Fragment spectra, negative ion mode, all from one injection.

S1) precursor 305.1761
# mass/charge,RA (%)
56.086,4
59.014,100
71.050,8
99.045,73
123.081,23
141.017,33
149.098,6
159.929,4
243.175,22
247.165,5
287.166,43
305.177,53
Likely formula C18H26O4 ([M-H]-, ion C18H25O4-). Energy setting: 27.5.
Assigned peaks: 305.177 = C18H25O4- (precursor); 287.166 = C18H23O3- loss of H2O; 243.175 = C17H23O- loss of CH2O3; 149.098 = C10H13O- loss of C8H12O3; 123.081 = C8H11O- loss of C10H14O3; 99.045 = C5H7O2-; 71.050 = C4H7O-; 59.014 = C2H3O2-
Ranked candidates for C18H26O4 [M-H]-: 8-[2-oxo-5-(3-oxopent-1-enyl)cyclopentyl]oct-6-enoic acid, CCC(=O)C=CC1CCC(=O)C1CC=CCCCCC(=O)O, p=0.17; something else, p=0.83

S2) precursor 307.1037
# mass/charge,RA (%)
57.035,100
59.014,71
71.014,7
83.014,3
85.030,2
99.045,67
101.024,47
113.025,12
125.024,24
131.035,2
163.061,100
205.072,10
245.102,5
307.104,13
Likely formula C12H20O9 ([M-H]-, ion C12H19O9-). Energy setting: 27.5.
Assigned peaks: 307.104 = C12H19O9- (precursor); 245.102 = C11H17O6- loss of CH2O3; 205.072 = C8H13O6- loss of C4H6O3; 163.061 = C6H11O5- loss of C6H8O4; 125.024 = C6H5O3- loss of C6H14O6; 113.025 = C5H5O3- loss of C7H14O6; 101.024 = C4H5O3-; 99.045 = C5H7O2-; 71.014 = C3H3O2-; 59.014 = C2H3O2-; 57.035 = C3H5O-

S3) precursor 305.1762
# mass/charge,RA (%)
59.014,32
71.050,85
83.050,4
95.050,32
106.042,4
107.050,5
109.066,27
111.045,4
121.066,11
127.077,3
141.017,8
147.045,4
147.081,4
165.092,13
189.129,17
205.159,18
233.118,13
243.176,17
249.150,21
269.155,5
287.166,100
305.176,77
Likely formula C18H26O4 ([M-H]-, ion C18H25O4-). Energy setting: 27.5.
Assigned peaks: 305.176 = C18H25O4- (precursor); 287.166 = C18H23O3- loss of H2O; 269.155 = C18H21O2- loss of 2 H2O; 249.150 = C15H21O3- loss of C3H4O; 243.176 = C17H23O- loss of CH2O3; 233.118 = C14H17O3- loss of C4H8O; 205.159 = C14H21O- loss of C4H4O3; 189.129 = C13H17O- loss of C5H8O3; 165.092 = C10H13O2- loss of C8H12O2; 147.081 = C10H11O- loss of C8H14O3; 121.066 = C8H9O- loss of C10H16O3; 109.066 = C7H9O- loss of C11H16O3; 107.050 = C7H7O- loss of C11H18O3; 95.050 = C6H7O-; 83.050 = C5H7O-; 71.050 = C4H7O-; 59.014 = C2H3O2-
Ranked candidates for C18H26O4 [M-H]-: CCC(O)C=CC1C(=O)C=CC1CC=CCCCCC(=O)O, p=0.09; CCC(=O)C=CC1=C(CCCCCCCC(=O)O)C(=O)CC1 (in silico), p=0.05; something else, p=0.86

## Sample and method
Study organism: Cycas revoluta
Mass spectrometer: Q Exactive
Study: Reference metabolome of Cycas revoluta, several tissues, redundant spectra removed
